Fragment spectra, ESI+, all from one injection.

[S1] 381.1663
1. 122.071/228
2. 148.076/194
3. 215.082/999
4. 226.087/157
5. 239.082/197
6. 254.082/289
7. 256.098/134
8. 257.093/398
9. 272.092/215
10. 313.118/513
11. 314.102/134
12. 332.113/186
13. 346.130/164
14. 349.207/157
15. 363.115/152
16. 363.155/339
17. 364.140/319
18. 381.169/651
Unassigned. It comes off at 187 s.

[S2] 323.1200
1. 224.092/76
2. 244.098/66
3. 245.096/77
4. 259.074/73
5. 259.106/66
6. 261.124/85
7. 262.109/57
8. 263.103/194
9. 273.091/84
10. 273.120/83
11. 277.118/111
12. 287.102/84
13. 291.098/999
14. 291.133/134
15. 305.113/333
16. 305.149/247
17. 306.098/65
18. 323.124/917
Unassigned. It comes off at 168 s.

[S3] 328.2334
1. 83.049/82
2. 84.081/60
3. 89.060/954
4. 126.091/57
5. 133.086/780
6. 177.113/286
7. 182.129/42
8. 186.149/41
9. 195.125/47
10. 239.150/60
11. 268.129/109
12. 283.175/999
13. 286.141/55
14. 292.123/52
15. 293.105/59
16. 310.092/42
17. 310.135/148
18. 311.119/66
Ion C14H34NO7+, likely [M+NH4]+ of C14H30O7; structure open. Estimated probability 0.95. It comes off at 170 s.

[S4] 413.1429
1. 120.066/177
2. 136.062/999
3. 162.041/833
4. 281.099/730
N6-Threonylcarbamoyladenosine, C15H20N6O8, [M+H]+, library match (level 2). SMILES CC(O)C(NC(=O)Nc1ncnc2c1ncn2C1OC(CO)C(O)C1O)C(=O)O. It comes off at 177 s.

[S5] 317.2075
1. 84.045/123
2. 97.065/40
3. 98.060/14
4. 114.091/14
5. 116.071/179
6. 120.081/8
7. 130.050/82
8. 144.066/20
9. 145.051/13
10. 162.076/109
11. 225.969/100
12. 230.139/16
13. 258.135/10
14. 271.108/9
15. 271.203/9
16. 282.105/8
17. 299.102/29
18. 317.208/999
The ion is C15H29N2O5+. Estimated probability 0.91. It comes off at 171 s.

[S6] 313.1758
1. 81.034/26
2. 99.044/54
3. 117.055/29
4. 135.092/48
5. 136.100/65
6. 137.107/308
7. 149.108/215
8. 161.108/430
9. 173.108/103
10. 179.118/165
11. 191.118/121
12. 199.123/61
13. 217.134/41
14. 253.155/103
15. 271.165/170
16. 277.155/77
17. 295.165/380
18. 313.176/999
Ion C15H25N2O5+, likely [M+H]+ of C15H24N2O5; structure open. Estimated probability 0.99. It comes off at 187 s.
Possible structures for C15H24N2O5 [M+H]+ (probability): 21% CC(=O)Nc1cc(C)c(C)cc1NCC(O)C(O)C(O)CO (in silico) | 79% other

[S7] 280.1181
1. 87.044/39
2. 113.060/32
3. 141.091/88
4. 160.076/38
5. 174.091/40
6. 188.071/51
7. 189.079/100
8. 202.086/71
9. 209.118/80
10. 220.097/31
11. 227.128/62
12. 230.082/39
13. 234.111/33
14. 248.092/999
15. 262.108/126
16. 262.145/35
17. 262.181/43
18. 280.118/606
The ion is C14H18NO5+. Estimated probability 1.00. It comes off at 180 s.

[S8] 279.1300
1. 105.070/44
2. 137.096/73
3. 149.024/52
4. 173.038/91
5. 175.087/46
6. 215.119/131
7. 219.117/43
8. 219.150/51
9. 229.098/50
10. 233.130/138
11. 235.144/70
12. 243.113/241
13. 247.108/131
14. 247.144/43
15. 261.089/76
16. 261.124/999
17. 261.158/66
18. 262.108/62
No confident match or formula. It comes off at 172 s.

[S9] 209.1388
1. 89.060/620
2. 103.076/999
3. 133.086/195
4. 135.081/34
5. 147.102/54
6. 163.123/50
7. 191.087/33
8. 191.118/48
Ion C9H21O5+, likely [M+H]+ of C9H20O5; structure open. Estimated probability 0.99. It comes off at 164 s.
Possible structures for C9H20O5 [M+H]+ (probability): 44% COCCOCCOCCOCCO | 56% other

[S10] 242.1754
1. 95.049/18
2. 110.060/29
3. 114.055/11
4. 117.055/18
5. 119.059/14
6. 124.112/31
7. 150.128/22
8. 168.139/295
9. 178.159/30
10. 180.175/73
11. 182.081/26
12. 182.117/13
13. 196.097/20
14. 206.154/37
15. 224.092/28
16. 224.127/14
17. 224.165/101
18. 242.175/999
Ion C13H24NO3+, likely [M+H]+ of C13H23NO3; structure open. Estimated probability 0.82. It comes off at 169 s.

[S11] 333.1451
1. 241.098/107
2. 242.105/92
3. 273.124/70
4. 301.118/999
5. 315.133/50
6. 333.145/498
The ion is C17H21N2O5+. Estimated probability 1.00. It comes off at 176 s.

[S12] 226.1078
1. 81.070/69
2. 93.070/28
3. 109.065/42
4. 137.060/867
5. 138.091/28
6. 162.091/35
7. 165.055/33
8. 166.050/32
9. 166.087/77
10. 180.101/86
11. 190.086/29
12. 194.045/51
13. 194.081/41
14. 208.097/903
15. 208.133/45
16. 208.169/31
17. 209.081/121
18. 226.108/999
Ion C11H16NO4+, likely [M+H]+ of C11H15NO4; structure open. Estimated probability 0.89. It comes off at 187 s.

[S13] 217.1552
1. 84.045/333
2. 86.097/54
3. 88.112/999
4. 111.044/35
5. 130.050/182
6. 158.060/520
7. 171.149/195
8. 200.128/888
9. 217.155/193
Ion C10H21N2O3+, likely [M+H]+ of C10H20N2O3; structure open. Estimated probability 0.96. It comes off at 186 s.
Possible structures for C10H20N2O3 [M+H]+ (probability): 17% 2-amino-5-oxo-5-(pentylamino)pentanoic acid, CCCCCNC(=O)CCC(N)C(=O)O | 8% CC(C)CCNC(=O)CCC(N)C(=O)O (in silico) | 5% 2-amino-5-(2-methylbutylamino)-5-oxopentanoic acid, CCC(C)CNC(=O)CCC(N)C(=O)O (in silico) | 70% other

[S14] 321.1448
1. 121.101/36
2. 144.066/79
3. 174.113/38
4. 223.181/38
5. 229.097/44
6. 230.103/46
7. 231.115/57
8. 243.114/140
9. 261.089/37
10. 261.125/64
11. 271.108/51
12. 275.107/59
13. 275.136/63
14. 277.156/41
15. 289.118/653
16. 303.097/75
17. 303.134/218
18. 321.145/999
The ion is C16H21N2O5+. Estimated probability 1.00. It comes off at 172 s.

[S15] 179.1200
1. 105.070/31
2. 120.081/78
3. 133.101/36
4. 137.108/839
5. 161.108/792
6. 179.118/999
The ion is C10H15N2O+. Estimated probability 0.91. It comes off at 183 s.

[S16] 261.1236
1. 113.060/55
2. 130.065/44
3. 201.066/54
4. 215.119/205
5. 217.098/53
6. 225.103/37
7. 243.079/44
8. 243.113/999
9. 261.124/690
The ion is C14H17N2O3+. Estimated probability 1.00. It comes off at 187 s.

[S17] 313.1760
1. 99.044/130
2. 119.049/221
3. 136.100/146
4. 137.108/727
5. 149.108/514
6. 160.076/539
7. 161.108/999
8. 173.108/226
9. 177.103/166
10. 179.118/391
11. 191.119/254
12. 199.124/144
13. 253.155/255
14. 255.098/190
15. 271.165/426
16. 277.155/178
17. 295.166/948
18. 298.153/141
No annotation. It comes off at 182 s.

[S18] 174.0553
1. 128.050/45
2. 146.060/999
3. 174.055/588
Ion C10H8NO2+, likely [M+H]+ of C10H7NO2; structure open. Estimated probability 0.97. It comes off at 167 s.
Possible structures for C10H7NO2 [M+H]+ (probability): 14% 2-quinolinecarboxylic acid, O=C(O)c1ccc2ccccc2n1 | 86% other

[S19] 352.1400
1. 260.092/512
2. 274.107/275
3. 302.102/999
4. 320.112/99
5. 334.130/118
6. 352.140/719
Ion C17H22NO7+, likely [M+H]+ of C17H21NO7; structure open. Estimated probability 0.73. It comes off at 182 s.

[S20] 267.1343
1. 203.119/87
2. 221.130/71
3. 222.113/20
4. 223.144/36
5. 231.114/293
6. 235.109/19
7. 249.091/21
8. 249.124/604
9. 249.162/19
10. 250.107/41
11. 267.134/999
Ion C13H19N2O4+, likely [M+H]+ of C13H18N2O4; structure open. Estimated probability 0.77. It comes off at 169 s.

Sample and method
Source given for the study: environmental samples
Instrument: Q Exactive
Run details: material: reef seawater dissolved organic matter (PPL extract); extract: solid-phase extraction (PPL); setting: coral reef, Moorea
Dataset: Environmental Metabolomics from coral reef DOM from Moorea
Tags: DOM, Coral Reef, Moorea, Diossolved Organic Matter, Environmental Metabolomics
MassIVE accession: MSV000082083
